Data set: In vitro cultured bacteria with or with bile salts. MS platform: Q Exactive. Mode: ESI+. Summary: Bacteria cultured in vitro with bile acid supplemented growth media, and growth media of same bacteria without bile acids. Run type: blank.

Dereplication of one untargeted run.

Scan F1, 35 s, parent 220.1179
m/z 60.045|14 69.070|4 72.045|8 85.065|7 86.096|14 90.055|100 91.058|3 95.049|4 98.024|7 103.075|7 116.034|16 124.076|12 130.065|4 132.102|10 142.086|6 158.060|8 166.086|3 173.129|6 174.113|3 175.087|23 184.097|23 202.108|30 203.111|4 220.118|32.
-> Formula C9H17NO5, ion [M+H]+. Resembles pantothenic acid (CC(C)(CO)C(O)C(=O)NCCC(=O)O) but not peak for peak; possibly an isomer.
Peak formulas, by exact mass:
  69.070: C5H9+
  72.045: C3H6NO+
  85.065: C5H9O+
  86.096: C5H12N+
  90.055: C3H8NO2+
  95.049: C6H7O+
  98.024: C4H4NO2+
  103.075: C5H11O2+
  116.034: C4H6NO3+
  124.076: C7H10NO+
  142.086: C7H12NO2+
  166.086: C9H12NO2+
  174.113: C8H16NO3+
  184.097: C9H14NO3+
  202.108: C9H16NO4+
  220.118: precursor

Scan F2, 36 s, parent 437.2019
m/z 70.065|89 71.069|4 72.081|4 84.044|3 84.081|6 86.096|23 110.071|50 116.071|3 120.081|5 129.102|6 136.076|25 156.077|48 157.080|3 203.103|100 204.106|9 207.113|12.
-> Likely formula C20H28N4O7 ([M+H]+, ion C20H29N4O7+). Likely class: Polypeptides. Estimated probability 0.93.
Peak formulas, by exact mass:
  70.065: C4H8N+
  72.081: C4H10N+
  84.081: C5H10N+
  86.096: C5H12N+
  110.071: C5H8N3+
  120.081: C8H10N+
  129.102: C6H13N2O+
  136.076: C8H10NO+
  156.077: C6H10N3O2+
  203.103: C8H15N2O4+
  207.113: C11H15N2O2+
Possible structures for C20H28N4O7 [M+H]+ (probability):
  CC(N)C(=O)NC(Cc1ccc(O)cc1)C(=O)N1CCCC1C(=O)NC(CO)C(=O)O (in silico): 0.10
  none of these: 0.90

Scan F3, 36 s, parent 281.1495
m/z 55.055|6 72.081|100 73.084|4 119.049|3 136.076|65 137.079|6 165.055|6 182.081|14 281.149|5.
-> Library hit: Val-Tyr; C14H20N2O4; [M+H]+; C(c1ccc(O)cc1)C(NC(=O)C(N)C(C)C)C(=O)O. Isomers are not excluded. Belongs to Organic acids and derivatives > Carboxylic acids and derivatives.
Peak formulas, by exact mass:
  55.055: C4H7+
  72.081: C4H10N+ valine immonium
  119.049: C8H7O+
  136.076: C8H10NO+ tyrosine immonium
  165.055: C9H9O3+
  182.081: C9H12NO3+
  281.149: precursor

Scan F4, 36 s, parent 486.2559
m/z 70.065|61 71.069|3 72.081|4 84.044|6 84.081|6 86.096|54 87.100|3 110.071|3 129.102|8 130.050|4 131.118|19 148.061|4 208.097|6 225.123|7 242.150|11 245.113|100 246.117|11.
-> Ion formula C21H36N5O8+; adduct and structure open. Estimated probability 1.00.
Peak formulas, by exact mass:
  70.065: C4H8N+
  84.044: C4H6NO+
  84.081: C5H10N+
  86.096: C5H12N+
  129.102: C6H13N2O+
  130.050: C5H8NO3+
  131.118: C6H15N2O+
  208.097: C11H14NO3+
  225.123: C11H17N2O3+
  242.150: C11H20N3O3+
  245.113: C10H17N2O5+

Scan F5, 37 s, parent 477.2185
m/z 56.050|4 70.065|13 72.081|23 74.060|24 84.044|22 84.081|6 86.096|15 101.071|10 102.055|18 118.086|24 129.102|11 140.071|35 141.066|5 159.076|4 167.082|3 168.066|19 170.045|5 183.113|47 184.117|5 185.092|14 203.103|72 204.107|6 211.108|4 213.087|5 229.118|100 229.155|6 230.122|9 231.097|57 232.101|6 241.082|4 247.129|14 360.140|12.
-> Likely formula C19H32N4O10 ([M+H]+, ion C19H33N4O10+). Likely class: Polypeptides. Estimated probability 1.00.
Peak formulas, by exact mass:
  70.065: C4H8N+
  72.081: C4H10N+
  74.060: C3H8NO+
  84.044: C4H6NO+
  84.081: C5H10N+
  86.096: C5H12N+
  101.071: C4H9N2O+
  102.055: C4H8NO2+
  118.086: C5H12NO2+
  129.102: C6H13N2O+
  140.071: C7H10NO2+
  141.066: C6H9N2O2+
  159.076: C6H11N2O3+
  168.066: C8H10NO3+
  170.045: C7H8NO4+
  183.113: C9H15N2O2+
  185.092: C8H13N2O3+
  203.103: C8H15N2O4+
  213.087: C9H13N2O4+
  229.118: C10H17N2O4+
  229.155: C11H21N2O3+
  231.097: C9H15N2O5+
  247.129: C10H19N2O5+
  360.140: C14H22N3O8+
Possible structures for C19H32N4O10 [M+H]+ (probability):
  CC(C)C(NC(=O)C(CCC(=O)O)NC(=O)C(CCC(=O)O)NC(=O)C(N)C(C)O)C(=O)O (in silico): 0.16
  none of these: 0.84

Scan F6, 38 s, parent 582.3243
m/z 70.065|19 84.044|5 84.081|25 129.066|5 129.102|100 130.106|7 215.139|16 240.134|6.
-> Ion formula C26H44N7O8+; adduct and structure open. Estimated probability 0.93.
Peak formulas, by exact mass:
  70.065: C4H8N+
  84.044: C4H6NO+
  84.081: C5H10N+
  129.066: C5H9N2O2+
  129.102: C6H13N2O+
  215.139: C10H19N2O3+
  240.134: C11H18N3O3+

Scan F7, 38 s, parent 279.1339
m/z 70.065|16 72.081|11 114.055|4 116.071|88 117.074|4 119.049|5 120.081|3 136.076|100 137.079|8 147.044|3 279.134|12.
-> [M+H]+ of tyrosyl-proline (C14H18N2O4); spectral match. NC(Cc1ccc(O)cc1)C(=O)N1CCCC1C(=O)O Isomers are not excluded. (Carboxylic acids and derivatives).
Peak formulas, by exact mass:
  70.065: C4H8N+ pyrrolinium (proline/pyrrolidine immonium)
  72.081: C4H10N+
  114.055: C5H8NO2+
  116.071: C5H10NO2+
  119.049: C8H7O+
  120.081: C8H10N+ phenylalanine immonium
  136.076: C8H10NO+ tyrosine immonium
  147.044: C9H7O2+
  279.134: precursor

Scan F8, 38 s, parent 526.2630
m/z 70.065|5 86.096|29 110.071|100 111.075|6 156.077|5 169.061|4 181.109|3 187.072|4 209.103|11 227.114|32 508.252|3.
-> Likely formula C22H35N7O8 ([M+H]+, ion C22H36N7O8+). Likely class: Polypeptides. Estimated probability 1.00.
Peak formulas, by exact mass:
  70.065: C4H8N+
  86.096: C5H12N+
  110.071: C5H8N3+
  156.077: C6H10N3O2+
  209.103: C9H13N4O2+
  227.114: C9H15N4O3+
Possible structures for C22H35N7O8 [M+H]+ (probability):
  CCC(C)C(NC(=O)CNC(=O)C(N)CCC(=O)O)C(=O)NC(Cc1cnc[nH]1)C(=O)NC(C)C(=O)O (in silico): 0.14
  CC(C)CC(NC(=O)CNC(=O)C(N)CCC(=O)O)C(=O)NC(Cc1cnc[nH]1)C(=O)NC(C)C(=O)O: 0.08
  none of these: 0.78

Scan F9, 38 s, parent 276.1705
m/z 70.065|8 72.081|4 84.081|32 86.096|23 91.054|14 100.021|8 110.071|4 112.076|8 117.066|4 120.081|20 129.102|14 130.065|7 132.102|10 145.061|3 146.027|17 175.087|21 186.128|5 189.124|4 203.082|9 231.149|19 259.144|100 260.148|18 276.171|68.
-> Ion formula C15H22N3O2+; adduct and structure open. Likely class: Carboxylic acids and derivatives. Estimated probability 1.00.
Peak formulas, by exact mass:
  70.065: C4H8N+
  84.081: C5H10N+
  86.096: C5H12N+
  91.054: C7H7+
  110.071: C5H8N3+
  112.076: C6H10NO+
  120.081: C8H10N+
  129.102: C6H13N2O+
  130.065: C9H8N+
  132.102: C6H14NO2+
  175.087: C10H11N2O+
  186.128: C13H16N+
  203.082: C11H11N2O2+
  231.149: C14H19N2O+
  259.144: C15H19N2O2+
  276.171: precursor
Possible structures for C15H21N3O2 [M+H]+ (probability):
  3-(4-aminobutyl)-6-benzylpiperazine-2,5-dione, NCCCCC1NC(=O)C(Cc2ccccc2)NC1=O: 0.41
  none of these: 0.59

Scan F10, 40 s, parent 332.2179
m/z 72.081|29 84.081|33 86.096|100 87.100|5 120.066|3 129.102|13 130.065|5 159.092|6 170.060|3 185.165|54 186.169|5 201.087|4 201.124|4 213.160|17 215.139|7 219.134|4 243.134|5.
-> Likely formula C15H29N3O5 ([M+H]+, ion C15H30N3O5+). Estimated probability 0.97.
Peak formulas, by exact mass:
  72.081: C4H10N+
  84.081: C5H10N+
  86.096: C5H12N+
  129.102: C6H13N2O+
  130.065: C9H8N+
  159.092: C10H11N2+
  185.165: C10H21N2O+
  213.160: C11H21N2O2+
  215.139: C10H19N2O3+
  219.134: C9H19N2O4+
  243.134: C11H19N2O4+
Possible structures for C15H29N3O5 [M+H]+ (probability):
  Leu-Val-Thr, CC(C)CC(N)C(=O)NC(C(=O)NC(C(=O)O)C(C)O)C(C)C: 0.09
  Ile-Val-Thr, CCC(C)C(N)C(=O)NC(C(=O)NC(C(=O)O)C(C)O)C(C)C: 0.03
  none of these: 0.88

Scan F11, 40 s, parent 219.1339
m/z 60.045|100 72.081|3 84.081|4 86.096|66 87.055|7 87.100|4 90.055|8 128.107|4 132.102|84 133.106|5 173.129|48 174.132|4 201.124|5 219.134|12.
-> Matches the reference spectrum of Serylleucine. Formula C9H18N2O4, ion [M+H]+, structure OCC(N)C(=O)NC(CC(C)C)C(=O)O. Stereochemistry is not determined. Compound class: Organic acids and derivatives > Carboxylic acids and derivatives.
Peak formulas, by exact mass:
  60.045: C2H6NO+
  72.081: C4H10N+
  86.096: C5H12N+
  87.055: C3H7N2O+
  90.055: C3H8NO2+
  128.107: C7H14NO+
  132.102: C6H14NO2+
  173.129: C8H17N2O2+
  201.124: C9H17N2O3+
  219.134: precursor

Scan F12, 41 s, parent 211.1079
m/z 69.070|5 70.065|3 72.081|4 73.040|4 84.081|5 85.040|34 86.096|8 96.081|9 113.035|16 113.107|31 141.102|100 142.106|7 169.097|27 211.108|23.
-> Ion formula C10H15N2O3+; adduct and structure open. Estimated probability 0.94.
Peak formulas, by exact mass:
  69.070: C5H9+
  72.081: C4H10N+
  84.081: C5H10N+
  85.040: C3H5N2O+
  86.096: C5H12N+
  96.081: C6H10N+
  113.035: C4H5N2O2+
  113.107: C6H13N2+
  141.102: C7H13N2O+
  169.097: C8H13N2O2+
  211.108: precursor
Possible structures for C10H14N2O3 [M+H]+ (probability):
  1-acetyl-3-(2-methylpropylidene)piperazine-2,5-dione, CC(=O)N1CC(=O)NC(=CC(C)C)C1=O: 0.16
  none of these: 0.84

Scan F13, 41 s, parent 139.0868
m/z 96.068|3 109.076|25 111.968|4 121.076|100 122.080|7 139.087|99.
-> Likely formula C7H10N2O ([M+H]+, ion C7H11N2O+). Estimated probability 0.86.
Peak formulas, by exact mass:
  109.076: C6H9N2+
  121.076: C7H9N2+
  139.087: precursor
Possible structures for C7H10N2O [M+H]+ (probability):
  3-(2-methyl-1H-imidazol-5-yl)prop-2-en-1-ol, Cc1ncc(C=CCO)[nH]1: 0.08
  3-(5-methyl-1H-imidazol-4-yl)prop-2-en-1-ol, Cc1[nH]cnc1C=CCO: 0.07
  none of these: 0.85

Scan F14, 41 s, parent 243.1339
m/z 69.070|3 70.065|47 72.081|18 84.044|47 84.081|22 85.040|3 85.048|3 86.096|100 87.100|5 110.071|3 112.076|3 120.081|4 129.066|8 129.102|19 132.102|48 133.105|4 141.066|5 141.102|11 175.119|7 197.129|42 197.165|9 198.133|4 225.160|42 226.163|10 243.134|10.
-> Ion formula C11H19N2O4+; adduct and structure open. Likely class: Carboxylic acids and derivatives. Estimated probability 1.00.
Peak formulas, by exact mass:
  70.065: C4H8N+
  72.081: C4H10N+
  84.044: C4H6NO+
  84.081: C5H10N+
  86.096: C5H12N+
  129.066: C5H9N2O2+
  129.102: C6H13N2O+
  132.102: C6H14NO2+
  141.066: C6H9N2O2+
  141.102: C7H13N2O+
  197.129: C10H17N2O2+
  243.134: precursor

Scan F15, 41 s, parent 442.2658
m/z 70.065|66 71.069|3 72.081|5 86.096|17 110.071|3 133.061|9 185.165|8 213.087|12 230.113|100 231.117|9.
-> Likely formula C20H35N5O6 ([M+H]+, ion C20H36N5O6+). Estimated probability 1.00.
Peak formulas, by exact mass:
  70.065: C4H8N+
  72.081: C4H10N+
  86.096: C5H12N+
  133.061: C4H9N2O3+
  185.165: C10H21N2O+
  213.087: C9H13N2O4+
  230.113: C9H16N3O4+
Possible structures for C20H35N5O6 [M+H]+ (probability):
  CC(C)CC(N)C(=O)NC(C(=O)N1CCCC1C(=O)NC(CC(N)=O)C(=O)O)C(C)C (in silico): 0.07
  CCC(C)C(N)C(=O)NC(C(=O)N1CCCC1C(=O)NC(CC(N)=O)C(=O)O)C(C)C (in silico): 0.04
  none of these: 0.89

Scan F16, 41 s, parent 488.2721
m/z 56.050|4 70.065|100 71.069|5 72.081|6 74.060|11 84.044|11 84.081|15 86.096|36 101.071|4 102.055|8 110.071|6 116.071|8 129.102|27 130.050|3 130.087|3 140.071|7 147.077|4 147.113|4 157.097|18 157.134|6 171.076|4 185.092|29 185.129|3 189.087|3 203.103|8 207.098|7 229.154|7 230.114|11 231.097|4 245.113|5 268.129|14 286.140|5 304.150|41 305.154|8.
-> Likely formula C21H37N5O8 ([M+H]+, ion C21H38N5O8+). Likely class: Polypeptides. Estimated probability 0.97.
Peak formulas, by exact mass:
  70.065: C4H8N+
  72.081: C4H10N+
  74.060: C3H8NO+
  84.044: C4H6NO+
  84.081: C5H10N+
  86.096: C5H12N+
  101.071: C4H9N2O+
  102.055: C4H8NO2+
  110.071: C5H8N3+
  116.071: C5H10NO2+
  129.102: C6H13N2O+
  140.071: C7H10NO2+
  157.097: C7H13N2O2+
  157.134: C8H17N2O+
  171.076: C7H11N2O3+
  185.092: C8H13N2O3+
  203.103: C8H15N2O4+
  207.098: C7H15N2O5+
  229.154: C11H21N2O3+
  230.114: C9H16N3O4+
  245.113: C10H17N2O5+
  268.129: C12H18N3O4+
  286.140: C12H20N3O5+
  304.150: C12H22N3O6+
Possible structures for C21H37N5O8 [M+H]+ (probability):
  CC(C)CC(N)C(=O)NC(C)C(=O)N1CCCC1C(=O)NC(CO)C(=O)NC(C(=O)O)C(C)O: 0.07
  CC(C)CC(NC(=O)C(C)N)C(=O)N1CCCC1C(=O)NC(CO)C(=O)NC(C(=O)O)C(C)O (in silico): 0.03
  none of these: 0.90

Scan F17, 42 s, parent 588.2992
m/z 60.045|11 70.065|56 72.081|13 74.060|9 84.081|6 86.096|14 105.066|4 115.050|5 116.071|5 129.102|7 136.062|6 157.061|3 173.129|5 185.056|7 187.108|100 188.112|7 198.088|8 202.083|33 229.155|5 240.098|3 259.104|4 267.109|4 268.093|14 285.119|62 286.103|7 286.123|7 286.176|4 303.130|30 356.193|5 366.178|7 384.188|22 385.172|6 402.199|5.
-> Likely formula C24H41N7O10 ([M+H]+, ion C24H42N7O10+). Likely class: Carboxylic acids and derivatives. Estimated probability 0.97.
Peak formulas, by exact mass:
  60.045: C2H6NO+
  70.065: C4H8N+
  72.081: C4H10N+
  74.060: C3H8NO+
  84.081: C5H10N+
  86.096: C5H12N+
  115.050: C4H7N2O2+
  116.071: C5H10NO2+
  129.102: C6H13N2O+
  136.062: C5H6N5+
  173.129: C8H17N2O2+
  185.056: C7H9N2O4+
  187.108: C8H15N2O3+
  198.088: C8H12N3O3+
  202.083: C7H12N3O4+
  229.155: C11H21N2O3+
  268.093: C11H14N3O5+
  285.119: C11H17N4O5+
  286.103: C11H16N3O6+
  356.193: C15H26N5O5+
  366.178: C16H24N5O5+
  385.172: C16H25N4O7+
  402.199: C16H28N5O7+

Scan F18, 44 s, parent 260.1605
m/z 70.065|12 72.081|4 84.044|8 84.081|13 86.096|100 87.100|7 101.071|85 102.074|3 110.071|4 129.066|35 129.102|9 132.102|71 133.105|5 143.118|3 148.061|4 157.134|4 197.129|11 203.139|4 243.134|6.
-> Likely formula C11H21N3O4 ([M+H]+, ion C11H22N3O4+). Likely class: Carboxylic acids and derivatives. Estimated probability 1.00.
Peak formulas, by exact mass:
  70.065: C4H8N+
  72.081: C4H10N+
  84.044: C4H6NO+
  84.081: C5H10N+
  86.096: C5H12N+
  101.071: C4H9N2O+
  110.071: C5H8N3+
  129.066: C5H9N2O2+
  129.102: C6H13N2O+
  132.102: C6H14NO2+
  148.061: C5H10NO4+
  197.129: C10H17N2O2+
  203.139: C9H19N2O3+
  243.134: C11H19N2O4+
